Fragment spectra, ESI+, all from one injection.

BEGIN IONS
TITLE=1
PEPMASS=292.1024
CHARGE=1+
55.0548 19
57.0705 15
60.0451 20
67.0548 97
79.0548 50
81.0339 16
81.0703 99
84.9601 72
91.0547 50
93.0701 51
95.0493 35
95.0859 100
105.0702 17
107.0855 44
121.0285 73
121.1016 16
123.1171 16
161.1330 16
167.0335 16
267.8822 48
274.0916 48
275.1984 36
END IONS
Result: Ion formula C11H18NO8+; adduct and structure open. tR 0.6 min.
Fragment ions: 274.0916 = C11H16NO7+ (loss of H2O); 167.0335 = C8H7O4+; 123.1171 = C9H15+; 121.1016 = C9H13+; 121.0285 = C7H5O2+; 107.0855 = C8H11+; 105.0702 = C8H9+; 95.0859 = C7H11+; 95.0493 = C6H7O+; 93.0701 = C7H9+; 91.0547 = C7H7+; 81.0703 = C6H9+; 81.0339 = C5H5O+; 79.0548 = C6H7+; 67.0548 = C5H7+; 60.0451 = C2H6NO+; 57.0705 = C4H9+; 55.0548 = C4H7+

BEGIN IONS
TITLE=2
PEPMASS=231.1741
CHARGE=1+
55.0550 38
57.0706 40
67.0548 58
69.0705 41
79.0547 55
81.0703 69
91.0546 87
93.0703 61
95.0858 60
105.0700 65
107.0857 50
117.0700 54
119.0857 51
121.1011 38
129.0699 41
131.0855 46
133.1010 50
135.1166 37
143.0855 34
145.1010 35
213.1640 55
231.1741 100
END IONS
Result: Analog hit: 2-Androstenone | CC12CCC3C(CCC4CC=CCC43C)C1CCC2=O | [M+H]+ | delta -42.0470 | -C3H6. 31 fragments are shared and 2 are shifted. Formula C16H22O, [M+H]+. The scaffold is a hypothesis. tR 0.1 min.
Fragment ions: 231.1741 = precursor; 213.1640 = C16H21+ (loss of H2O); 145.1010 = C11H13+ (loss of C5H10O); 143.0855 = C11H11+ (loss of C5H12O); 135.1166 = C10H15+ (loss of C6H8O); 133.1010 = C10H13+ (loss of C6H10O); 131.0855 = C10H11+; 129.0699 = C10H9+; 121.1011 = C9H13+; 119.0857 = C9H11+; 117.0700 = C9H9+; 107.0857 = C8H11+; 105.0700 = C8H9+; 95.0858 = C7H11+; 93.0703 = C7H9+; 91.0546 = C7H7+; 81.0703 = C6H9+; 79.0547 = C6H7+; 69.0705 = C5H9+; 67.0548 = C5H7+; 57.0706 = C4H9+; 55.0550 = C4H7+

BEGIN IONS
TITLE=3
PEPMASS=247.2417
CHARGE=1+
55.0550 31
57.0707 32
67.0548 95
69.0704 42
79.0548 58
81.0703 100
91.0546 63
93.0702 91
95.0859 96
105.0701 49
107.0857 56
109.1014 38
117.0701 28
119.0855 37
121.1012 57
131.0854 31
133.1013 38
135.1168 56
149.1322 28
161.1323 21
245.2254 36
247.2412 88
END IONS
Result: Ion formula C18H31+; adduct and structure open. tR 0.1 min.
Fragment ions: 247.2412 = precursor; 161.1323 = C12H17+ (loss of C6H14); 149.1322 = C11H17+ (loss of C7H14); 135.1168 = C10H15+; 133.1013 = C10H13+; 121.1012 = C9H13+; 119.0855 = C9H11+; 109.1014 = C8H13+; 107.0857 = C8H11+; 105.0701 = C8H9+; 95.0859 = C7H11+; 93.0702 = C7H9+; 91.0546 = C7H7+; 81.0703 = C6H9+; 79.0548 = C6H7+; 69.0704 = C5H9+; 67.0548 = C5H7+; 57.0707 = C4H9+; 55.0550 = C4H7+

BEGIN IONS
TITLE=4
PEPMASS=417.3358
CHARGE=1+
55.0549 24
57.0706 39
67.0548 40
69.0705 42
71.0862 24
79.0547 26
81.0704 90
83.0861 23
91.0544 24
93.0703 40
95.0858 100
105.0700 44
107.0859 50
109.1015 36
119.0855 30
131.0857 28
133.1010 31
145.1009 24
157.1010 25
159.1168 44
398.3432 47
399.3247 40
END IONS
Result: Ion formula C27H45O3+; adduct and structure open. tR 0.1 min.
Fragment ions: 159.1168 = C12H15+; 157.1010 = C12H13+; 145.1009 = C11H13+; 133.1010 = C10H13+; 131.0857 = C10H11+; 119.0855 = C9H11+; 109.1015 = C8H13+; 107.0859 = C8H11+; 105.0700 = C8H9+; 95.0858 = C7H11+; 93.0703 = C7H9+; 91.0544 = C7H7+; 83.0861 = C6H11+; 81.0704 = C6H9+; 79.0547 = C6H7+; 71.0862 = C5H11+; 69.0705 = C5H9+; 67.0548 = C5H7+; 57.0706 = C4H9+; 55.0549 = C4H7+

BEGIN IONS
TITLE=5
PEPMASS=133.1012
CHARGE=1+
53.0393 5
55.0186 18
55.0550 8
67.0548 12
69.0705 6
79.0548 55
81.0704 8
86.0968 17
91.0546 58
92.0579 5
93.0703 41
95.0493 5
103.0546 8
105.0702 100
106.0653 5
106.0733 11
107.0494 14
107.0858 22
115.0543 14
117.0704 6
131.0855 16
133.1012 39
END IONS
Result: Formula only (level 4): ion C10H13+; adduct uncertain. Possibly an in-source product of scan 3. tR 0.2 min.
Fragment ions: 133.1012 = precursor; 117.0704 = C9H9+ (loss of CH4); 107.0858 = C8H11+ (loss of C2H2); 105.0702 = C8H9+ (loss of C2H4); 103.0546 = C8H7+ (loss of C2H6); 93.0703 = C7H9+ (loss of C3H4); 91.0546 = C7H7+ (loss of C3H6); 81.0704 = C6H9+ (loss of C4H4); 79.0548 = C6H7+ (loss of C4H6); 69.0705 = C5H9+ (loss of C5H4); 67.0548 = C5H7+ (loss of C5H6); 55.0550 = C4H7+ (loss of C6H6); 53.0393 = C4H5+ (loss of C6H8)

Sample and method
Source: Mus musculus
Instrument: Q Exactive
Material: heart slices
Extract: dichloromethane-methanol (3:1)
Method: C8 column, positive mode, Q Exactive
Data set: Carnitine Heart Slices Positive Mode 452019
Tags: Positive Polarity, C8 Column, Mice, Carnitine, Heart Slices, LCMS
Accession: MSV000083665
